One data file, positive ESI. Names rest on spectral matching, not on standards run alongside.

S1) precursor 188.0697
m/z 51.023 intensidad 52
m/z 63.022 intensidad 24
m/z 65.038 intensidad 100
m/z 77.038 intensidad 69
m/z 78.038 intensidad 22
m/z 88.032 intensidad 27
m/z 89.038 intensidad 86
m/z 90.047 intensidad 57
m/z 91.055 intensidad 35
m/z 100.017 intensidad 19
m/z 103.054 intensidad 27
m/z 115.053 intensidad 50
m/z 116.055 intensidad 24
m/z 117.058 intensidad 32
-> The ion is C11H10NO2+. Confidence 1.00. Eluted at 48 s.
Peak formulas, by exact mass: 115.053 C9H7+ loss of C2H3NO2; 103.054 C8H7+ loss of C3H3NO2; 91.055 C7H7+ loss of C4H3NO2; 89.038 C7H5+ loss of C4H5NO2; 77.038 C6H5+; 65.038 C5H5+; 63.022 C5H3+; 51.023 C4H3+

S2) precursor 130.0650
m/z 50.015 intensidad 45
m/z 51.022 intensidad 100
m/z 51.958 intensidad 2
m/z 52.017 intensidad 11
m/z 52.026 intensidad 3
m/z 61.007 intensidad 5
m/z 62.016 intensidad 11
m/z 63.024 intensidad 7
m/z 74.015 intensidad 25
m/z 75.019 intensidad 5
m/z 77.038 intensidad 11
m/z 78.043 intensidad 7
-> Quinoline, C9H7N, [M+H]+, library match (level 2). SMILES c1ccc2ncccc2c1 Regioisomers cannot be ruled out by MS2. Belongs to Organoheterocyclic compounds / Quinolines and derivatives. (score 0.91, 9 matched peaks). Eluted at 85 s.
Peak formulas, by exact mass: 77.038 C6H5+ phenyl; 63.024 C5H3+ loss of C4H5N; 51.022 C4H3+ loss of C5H5N

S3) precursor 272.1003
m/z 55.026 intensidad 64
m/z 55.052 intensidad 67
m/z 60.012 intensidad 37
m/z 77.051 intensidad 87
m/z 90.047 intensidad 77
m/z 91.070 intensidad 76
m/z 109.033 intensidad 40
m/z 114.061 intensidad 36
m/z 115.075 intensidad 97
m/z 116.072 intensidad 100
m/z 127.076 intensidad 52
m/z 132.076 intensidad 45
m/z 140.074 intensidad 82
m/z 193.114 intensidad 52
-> No confident match or formula. Eluted at 60 s.

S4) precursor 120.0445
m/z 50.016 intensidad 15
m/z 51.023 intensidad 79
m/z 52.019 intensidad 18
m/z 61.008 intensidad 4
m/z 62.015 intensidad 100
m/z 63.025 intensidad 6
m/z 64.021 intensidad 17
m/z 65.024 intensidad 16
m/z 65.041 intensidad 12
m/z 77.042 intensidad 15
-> Ion C7H6NO+, likely [M+H]+ of C7H5NO; structure open. Confidence 0.94. Eluted at 72 s.
Peak formulas, by exact mass: 52.019 C3H2N+ loss of C4H4O; 51.023 C4H3+ loss of C3H3NO
Ranked candidates for C7H5NO [M+H]+: Anthranil, c1ccc2nocc2c1, p=0.24; Phenyl isocyanate, O=C=Nc1ccccc1, p=0.12; Benzisoxazole, c1ccc2oncc2c1, p=0.08; 7-azabicyclo[4.2.0]octa-1,3,5-trien-8-one, O=C1Nc2ccccc21, p=0.03; none of these, p=0.53

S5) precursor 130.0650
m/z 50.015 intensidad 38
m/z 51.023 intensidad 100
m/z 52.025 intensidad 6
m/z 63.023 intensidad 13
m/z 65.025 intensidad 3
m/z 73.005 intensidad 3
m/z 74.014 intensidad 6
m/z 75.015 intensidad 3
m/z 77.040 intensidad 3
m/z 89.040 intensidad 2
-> Level 3: C9H7N | [M+H]+ | Quinoline or isomer | c1ccc2ncccc2c1. Belongs to Quinolines and derivatives. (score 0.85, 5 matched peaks). Eluted at 78 s.
Peak formulas, by exact mass: 63.023 C5H3+ loss of C4H5N; 51.023 C4H3+ loss of C5H5N

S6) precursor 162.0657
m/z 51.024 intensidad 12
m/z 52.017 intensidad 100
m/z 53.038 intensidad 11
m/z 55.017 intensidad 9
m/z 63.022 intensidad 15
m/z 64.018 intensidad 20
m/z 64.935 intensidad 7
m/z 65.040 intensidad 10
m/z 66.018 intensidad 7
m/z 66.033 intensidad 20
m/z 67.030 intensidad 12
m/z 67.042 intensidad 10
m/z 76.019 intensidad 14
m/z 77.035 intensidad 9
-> Ion C8H8N3O+, likely [M+H]+ of C8H7N3O; structure open. Confidence 0.94. Eluted at 49 s.
Peak formulas, by exact mass: 67.030 C3H3N2+ loss of C5H5NO; 66.033 C4H4N+ loss of C4H4N2O; 64.018 C4H2N+ loss of C4H6N2O; 63.022 C5H3+ loss of C3H5N3O; 55.017 C3H3O+; 53.038 C4H5+; 52.017 C3H2N+; 51.024 C4H3+

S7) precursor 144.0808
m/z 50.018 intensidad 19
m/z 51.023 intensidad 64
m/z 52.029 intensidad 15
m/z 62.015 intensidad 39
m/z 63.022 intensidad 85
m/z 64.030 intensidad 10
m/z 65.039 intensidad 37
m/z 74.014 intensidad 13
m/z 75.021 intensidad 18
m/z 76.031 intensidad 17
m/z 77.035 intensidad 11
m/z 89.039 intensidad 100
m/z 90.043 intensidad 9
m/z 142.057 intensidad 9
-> The ion is C10H10N+. Likely class: Quinolines and derivatives. Confidence 1.00. Eluted at 88 s.
Peak formulas, by exact mass: 89.039 C7H5+ loss of C3H5N; 65.039 C5H5+ loss of C5H5N; 63.022 C5H3+ loss of C5H7N; 51.023 C4H3+ loss of C6H7N

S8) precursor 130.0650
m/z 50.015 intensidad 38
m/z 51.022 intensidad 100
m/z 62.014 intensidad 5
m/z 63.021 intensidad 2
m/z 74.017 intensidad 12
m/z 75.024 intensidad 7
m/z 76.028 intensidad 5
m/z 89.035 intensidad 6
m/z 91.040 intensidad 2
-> C9H7N, seen as [M+H]+. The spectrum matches Quinoline, c1ccc2ncccc2c1 (MSI level 2). A positional isomer or stereoisomer could give the same spectrum. Belongs to Organoheterocyclic compounds > Quinolines and derivatives. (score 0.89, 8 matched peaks). Eluted at 84 s.
Peak formulas, by exact mass: 63.021 C5H3+ loss of C4H5N; 51.022 C4H3+ loss of C5H5N

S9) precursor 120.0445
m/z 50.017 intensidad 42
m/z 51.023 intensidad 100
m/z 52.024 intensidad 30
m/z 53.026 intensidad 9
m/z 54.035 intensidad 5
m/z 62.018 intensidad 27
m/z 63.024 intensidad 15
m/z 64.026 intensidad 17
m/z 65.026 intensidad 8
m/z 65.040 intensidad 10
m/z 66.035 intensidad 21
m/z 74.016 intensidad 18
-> Ion C7H6NO+, likely [M+H]+ of C7H5NO; structure open. Confidence 0.96. Eluted at 71 s.
Peak formulas, by exact mass: 66.035 C4H4N+ loss of C3H2O; 63.024 C5H3+ loss of C2H3NO; 51.023 C4H3+ loss of C3H3NO
Ranked candidates for C7H5NO [M+H]+: Anthranil, c1ccc2nocc2c1, p=0.24; Phenyl isocyanate, O=C=Nc1ccccc1, p=0.12; Benzisoxazole, c1ccc2oncc2c1, p=0.08; 7-azabicyclo[4.2.0]octa-1,3,5-trien-8-one, O=C1Nc2ccccc21, p=0.03; none of these, p=0.53

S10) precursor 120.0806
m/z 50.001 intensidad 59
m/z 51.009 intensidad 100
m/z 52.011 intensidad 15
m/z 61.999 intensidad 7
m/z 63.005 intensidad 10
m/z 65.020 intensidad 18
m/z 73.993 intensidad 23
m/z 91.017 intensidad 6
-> The ion is C8H10N+. Confidence 0.99. Eluted at 80 s.
Peak formulas, by exact mass: 50.001 C3N+ loss of C5H10

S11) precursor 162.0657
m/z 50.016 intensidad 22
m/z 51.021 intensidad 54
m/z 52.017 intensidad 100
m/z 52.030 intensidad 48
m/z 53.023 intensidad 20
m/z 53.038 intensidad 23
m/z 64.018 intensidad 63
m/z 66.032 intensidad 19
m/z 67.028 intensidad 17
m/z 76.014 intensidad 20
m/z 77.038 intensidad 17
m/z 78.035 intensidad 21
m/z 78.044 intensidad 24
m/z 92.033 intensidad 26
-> Ion formula probably C8H8N3O+. Confidence 0.63. Eluted at 50 s.
Peak formulas, by exact mass: 78.035 C5H4N+ loss of C3H4N2O; 77.038 C6H5+ loss of C2H3N3O; 67.028 C3H3N2+ loss of C5H5NO; 66.032 C4H4N+ loss of C4H4N2O; 64.018 C4H2N+ loss of C4H6N2O; 53.038 C4H5+; 52.017 C3H2N+; 51.021 C4H3+

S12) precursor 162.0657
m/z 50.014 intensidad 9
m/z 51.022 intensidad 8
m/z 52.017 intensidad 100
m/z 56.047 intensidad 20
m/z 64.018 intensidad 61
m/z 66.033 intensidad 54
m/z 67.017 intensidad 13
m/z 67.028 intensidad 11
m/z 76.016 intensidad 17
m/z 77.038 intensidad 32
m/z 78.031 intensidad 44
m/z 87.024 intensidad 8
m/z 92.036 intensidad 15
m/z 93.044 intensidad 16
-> Ion formula probably C8H8N3O+. Confidence 0.63. Eluted at 49 s.
Peak formulas, by exact mass: 93.044 C5H5N2+ loss of C3H3NO; 77.038 C6H5+ loss of C2H3N3O; 67.028 C3H3N2+ loss of C5H5NO; 67.017 C4H3O+ loss of C4H5N3; 66.033 C4H4N+ loss of C4H4N2O; 64.018 C4H2N+ loss of C4H6N2O; 52.017 C3H2N+; 51.022 C4H3+

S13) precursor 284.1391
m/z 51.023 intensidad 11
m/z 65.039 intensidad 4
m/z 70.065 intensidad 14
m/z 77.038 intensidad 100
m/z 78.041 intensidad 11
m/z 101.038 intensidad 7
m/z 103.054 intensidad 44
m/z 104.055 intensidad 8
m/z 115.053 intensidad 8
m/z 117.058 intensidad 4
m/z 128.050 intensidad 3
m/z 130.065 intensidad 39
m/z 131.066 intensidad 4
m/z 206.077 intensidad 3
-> Level 3: C16H17N3O2 | [M+H]+ | cyclo(L-Trp-L-Pro) or isomer | O=C1NC(Cc2c[nH]c3ccccc23)C(=O)N2CCCC12. (Organic acids and derivatives > Carboxylic acids and derivatives). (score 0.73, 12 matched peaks). Eluted at 78 s.
Peak formulas, by exact mass: 130.065 C9H8N+; 128.050 C9H6N+; 115.053 C9H7+; 103.054 C8H7+; 77.038 C6H5+; 70.065 C4H8N+; 65.039 C5H5+; 51.023 C4H3+

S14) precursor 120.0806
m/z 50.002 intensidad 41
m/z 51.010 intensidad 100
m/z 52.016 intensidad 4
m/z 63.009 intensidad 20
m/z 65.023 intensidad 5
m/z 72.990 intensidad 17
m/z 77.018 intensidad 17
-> The ion is C8H10N+. Confidence 0.99. Eluted at 82 s.
Peak formulas, by exact mass: 50.002 C3N+ loss of C5H10

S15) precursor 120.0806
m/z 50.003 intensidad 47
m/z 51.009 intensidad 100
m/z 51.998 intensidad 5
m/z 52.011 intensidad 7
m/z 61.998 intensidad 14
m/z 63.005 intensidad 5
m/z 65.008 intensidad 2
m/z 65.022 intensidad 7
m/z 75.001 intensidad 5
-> The ion is C8H10N+. Confidence 0.99. Eluted at 81 s.
Peak formulas, by exact mass: 50.003 C3N+ loss of C5H10

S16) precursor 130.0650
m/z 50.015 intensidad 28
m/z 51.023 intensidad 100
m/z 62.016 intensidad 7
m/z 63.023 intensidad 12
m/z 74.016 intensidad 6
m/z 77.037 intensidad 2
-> [M+H]+, C9H7N, c1ccc2ncccc2c1, Quinoline [level 2] Stereochemistry is not determined. (Quinolines and derivatives). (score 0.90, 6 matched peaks) Co-elutes with S13, which gives this ion as a fragment: possibly formed in the source. Eluted at 78 s.
Peak formulas, by exact mass: 77.037 C6H5+ phenyl; 63.023 C5H3+ loss of C4H5N; 51.023 C4H3+ loss of C5H5N

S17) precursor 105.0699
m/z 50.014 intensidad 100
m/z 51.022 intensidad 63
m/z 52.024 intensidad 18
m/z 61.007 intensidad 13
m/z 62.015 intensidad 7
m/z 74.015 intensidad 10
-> The ion is C8H9+. Confidence 1.00. Eluted at 87 s.
Peak formulas, by exact mass: 51.022 C4H3+ loss of C4H6

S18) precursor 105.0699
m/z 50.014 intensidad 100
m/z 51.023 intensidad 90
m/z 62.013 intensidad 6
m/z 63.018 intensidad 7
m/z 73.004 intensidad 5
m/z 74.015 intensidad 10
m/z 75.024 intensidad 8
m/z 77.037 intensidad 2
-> The ion is C8H9+. Confidence 1.00. Eluted at 94 s.
Peak formulas, by exact mass: 51.023 C4H3+ loss of C4H6

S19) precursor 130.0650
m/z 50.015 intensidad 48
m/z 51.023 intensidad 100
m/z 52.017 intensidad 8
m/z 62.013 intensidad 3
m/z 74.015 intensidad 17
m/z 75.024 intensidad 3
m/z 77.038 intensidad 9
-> [M+H]+ of Quinoline (C9H7N); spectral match. c1ccc2ncccc2c1. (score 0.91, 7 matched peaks). Eluted at 83 s.
Peak formulas, by exact mass: 77.038 C6H5+ phenyl; 51.023 C4H3+ loss of C5H5N

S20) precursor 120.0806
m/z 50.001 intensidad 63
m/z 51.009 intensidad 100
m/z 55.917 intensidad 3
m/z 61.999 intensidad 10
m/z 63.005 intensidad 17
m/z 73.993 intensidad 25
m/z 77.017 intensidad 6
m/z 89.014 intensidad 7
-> The ion is C8H10N+. Confidence 0.99. Eluted at 76 s.
Peak formulas, by exact mass: 50.001 C3N+ loss of C5H10

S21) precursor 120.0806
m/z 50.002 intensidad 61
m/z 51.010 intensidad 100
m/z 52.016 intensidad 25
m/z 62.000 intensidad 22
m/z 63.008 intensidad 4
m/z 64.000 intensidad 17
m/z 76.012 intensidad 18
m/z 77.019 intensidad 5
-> The ion is C8H10N+. Confidence 0.99. Eluted at 81 s.
Peak formulas, by exact mass: 50.002 C3N+ loss of C5H10

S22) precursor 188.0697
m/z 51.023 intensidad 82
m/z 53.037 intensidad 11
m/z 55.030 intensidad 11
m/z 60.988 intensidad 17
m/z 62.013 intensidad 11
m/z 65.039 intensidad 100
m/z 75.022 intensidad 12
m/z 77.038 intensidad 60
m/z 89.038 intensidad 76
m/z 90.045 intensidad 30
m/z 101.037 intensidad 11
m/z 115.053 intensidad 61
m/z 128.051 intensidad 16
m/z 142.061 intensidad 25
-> The ion is C11H10NO2+. Confidence 1.00. Eluted at 47 s.
Peak formulas, by exact mass: 115.053 C9H7+ loss of C2H3NO2; 101.037 C8H5+ loss of C3H5NO2; 89.038 C7H5+ loss of C4H5NO2; 77.038 C6H5+; 65.039 C5H5+; 51.023 C4H3+

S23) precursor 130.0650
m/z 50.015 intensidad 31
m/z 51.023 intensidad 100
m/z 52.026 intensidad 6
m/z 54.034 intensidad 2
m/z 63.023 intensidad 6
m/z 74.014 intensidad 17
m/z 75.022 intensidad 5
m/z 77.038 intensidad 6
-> Putatively Quinoline (C9H7N, [M+H]+): c1ccc2ncccc2c1. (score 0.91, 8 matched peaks). Eluted at 78 s.
Peak formulas, by exact mass: 77.038 C6H5+ phenyl; 63.023 C5H3+ loss of C4H5N; 51.023 C4H3+ loss of C5H5N

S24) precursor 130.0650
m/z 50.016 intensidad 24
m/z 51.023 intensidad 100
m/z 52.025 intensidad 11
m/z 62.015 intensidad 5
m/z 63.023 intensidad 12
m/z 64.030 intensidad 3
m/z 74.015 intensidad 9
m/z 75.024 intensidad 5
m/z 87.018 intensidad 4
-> Formula C9H7N, ion [M+H]+. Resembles Quinoline (c1ccc2ncccc2c1) but not peak for peak; possibly an isomer. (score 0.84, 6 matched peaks). Eluted at 83 s.
Peak formulas, by exact mass: 63.023 C5H3+ loss of C4H5N; 51.023 C4H3+ loss of C5H5N

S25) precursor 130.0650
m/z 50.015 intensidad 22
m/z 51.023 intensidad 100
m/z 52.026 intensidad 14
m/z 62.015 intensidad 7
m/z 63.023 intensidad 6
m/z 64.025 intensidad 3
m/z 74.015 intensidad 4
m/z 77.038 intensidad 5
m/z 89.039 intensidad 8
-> Level 3: C9H7N | [M+H]+ | Quinoline or isomer | c1ccc2ncccc2c1. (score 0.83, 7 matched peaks). Eluted at 77 s.
Peak formulas, by exact mass: 77.038 C6H5+ loss of C3H3N; 63.023 C5H3+ loss of C4H5N; 51.023 C4H3+ loss of C5H5N

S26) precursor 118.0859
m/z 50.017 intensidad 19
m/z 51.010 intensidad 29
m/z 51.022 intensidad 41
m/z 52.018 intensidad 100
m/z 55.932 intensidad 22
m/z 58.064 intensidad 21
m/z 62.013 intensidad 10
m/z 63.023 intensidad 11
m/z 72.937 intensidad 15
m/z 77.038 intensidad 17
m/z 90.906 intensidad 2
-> The ion is C5H12NO2+. Likely class: Carboxylic acids and derivatives. Confidence 1.00. Eluted at 52 s.
Peak formulas, by exact mass: 58.064 C3H8N+ loss of C2H4O2; 52.018 C3H2N+ loss of C2H10O2; 51.022 C4H3+ loss of CH9NO2

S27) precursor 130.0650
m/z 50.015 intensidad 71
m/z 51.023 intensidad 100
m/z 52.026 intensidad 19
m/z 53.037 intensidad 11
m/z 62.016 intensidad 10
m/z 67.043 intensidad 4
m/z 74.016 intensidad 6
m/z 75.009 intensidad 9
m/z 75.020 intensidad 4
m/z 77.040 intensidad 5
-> [M+H]+ of Quinoline (C9H7N); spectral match. c1ccc2ncccc2c1 No standard was run, so an isomer is possible. Belongs to Quinolines and derivatives. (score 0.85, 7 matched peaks). Eluted at 79 s.
Peak formulas, by exact mass: 77.040 C6H5+ phenyl; 51.023 C4H3+ loss of C5H5N

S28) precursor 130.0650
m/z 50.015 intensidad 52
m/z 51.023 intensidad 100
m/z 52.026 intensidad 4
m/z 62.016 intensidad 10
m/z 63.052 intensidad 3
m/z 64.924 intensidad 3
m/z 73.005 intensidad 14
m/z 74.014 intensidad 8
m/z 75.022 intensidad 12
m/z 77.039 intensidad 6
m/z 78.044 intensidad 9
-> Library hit: Quinoline; C9H7N; [M+H]+; c12ccccc1nccc2. Isomers are not excluded. Class: Quinolines and derivatives. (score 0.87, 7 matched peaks). Eluted at 79 s.
Peak formulas, by exact mass: 77.039 C6H5+ phenyl; 51.023 C4H3+ loss of C5H5N

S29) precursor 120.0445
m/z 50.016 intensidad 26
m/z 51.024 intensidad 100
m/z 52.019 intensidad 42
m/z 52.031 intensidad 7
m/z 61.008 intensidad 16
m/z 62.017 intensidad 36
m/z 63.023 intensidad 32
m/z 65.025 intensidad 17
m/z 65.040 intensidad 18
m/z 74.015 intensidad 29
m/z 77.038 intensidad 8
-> Ion C7H6NO+, likely [M+H]+ of C7H5NO; structure open. Confidence 0.94. Eluted at 89 s.
Peak formulas, by exact mass: 77.038 C6H5+ loss of HNCO; 63.023 C5H3+ loss of C2H3NO; 52.019 C3H2N+ loss of C4H4O; 51.024 C4H3+ loss of C3H3NO
Ranked candidates for C7H5NO [M+H]+: Anthranil, c1ccc2nocc2c1, p=0.19; Phenyl isocyanate, O=C=Nc1ccccc1, p=0.15; Benzisoxazole, c1ccc2oncc2c1, p=0.06; none of these, p=0.60

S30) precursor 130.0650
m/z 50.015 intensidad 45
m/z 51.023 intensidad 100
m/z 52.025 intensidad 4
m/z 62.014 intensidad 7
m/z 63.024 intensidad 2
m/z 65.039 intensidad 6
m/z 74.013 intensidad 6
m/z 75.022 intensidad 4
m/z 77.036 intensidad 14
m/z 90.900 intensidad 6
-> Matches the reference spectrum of Quinoline. Formula C9H7N, ion [M+H]+, structure c1ccc2ncccc2c1. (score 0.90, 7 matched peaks). Eluted at 85 s.
Peak formulas, by exact mass: 63.024 C5H3+ loss of C4H5N; 51.023 C4H3+ loss of C5H5N

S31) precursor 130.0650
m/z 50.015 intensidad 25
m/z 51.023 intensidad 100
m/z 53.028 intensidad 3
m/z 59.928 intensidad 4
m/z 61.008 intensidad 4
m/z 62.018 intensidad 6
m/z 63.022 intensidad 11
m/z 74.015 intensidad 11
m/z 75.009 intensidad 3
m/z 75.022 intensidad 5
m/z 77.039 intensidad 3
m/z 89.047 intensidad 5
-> Quinoline, C9H7N, [M+H]+, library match (level 2). SMILES c1cnc2ccccc2c1. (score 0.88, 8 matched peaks). Eluted at 85 s.
Peak formulas, by exact mass: 77.039 C6H5+ phenyl; 63.022 C5H3+ loss of C4H5N; 51.023 C4H3+ loss of C5H5N

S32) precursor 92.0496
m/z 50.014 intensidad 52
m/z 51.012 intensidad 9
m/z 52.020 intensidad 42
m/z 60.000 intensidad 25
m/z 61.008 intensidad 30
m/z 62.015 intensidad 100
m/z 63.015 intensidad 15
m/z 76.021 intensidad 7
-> Ion C6H6N+, likely [M+H]+ of C6H5N; structure open. Confidence 0.92. Eluted at 72 s.
Peak formulas, by exact mass: 52.020 C3H2N+ loss of C3H4

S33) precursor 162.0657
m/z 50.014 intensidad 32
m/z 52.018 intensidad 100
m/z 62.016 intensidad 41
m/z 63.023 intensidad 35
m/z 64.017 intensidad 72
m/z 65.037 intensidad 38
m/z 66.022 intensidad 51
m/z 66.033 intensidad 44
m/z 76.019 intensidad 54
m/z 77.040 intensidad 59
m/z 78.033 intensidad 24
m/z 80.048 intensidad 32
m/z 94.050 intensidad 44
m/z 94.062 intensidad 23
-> Ion C8H8N3O+, likely [M+H]+ of C8H7N3O; structure open. Confidence 0.90. Eluted at 51 s.
Peak formulas, by exact mass: 80.048 C5H6N+ loss of C3H2N2O; 78.033 C5H4N+ loss of C3H4N2O; 77.040 C6H5+ loss of C2H3N3O; 66.033 C4H4N+ loss of C4H4N2O; 65.037 C5H5+ loss of C3H3N3O; 64.017 C4H2N+ loss of C4H6N2O; 63.023 C5H3+ loss of C3H5N3O; 52.018 C3H2N+

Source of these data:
Sample origin: Antarctic bacteria
MS platform: Agilent QTOF
Study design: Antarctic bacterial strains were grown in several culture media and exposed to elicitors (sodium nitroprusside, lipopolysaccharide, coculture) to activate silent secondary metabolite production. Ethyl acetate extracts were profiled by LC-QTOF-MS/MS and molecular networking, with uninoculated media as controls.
Sample metadata: medium: M2; treatment: lipopolysaccharide (LPS)
Data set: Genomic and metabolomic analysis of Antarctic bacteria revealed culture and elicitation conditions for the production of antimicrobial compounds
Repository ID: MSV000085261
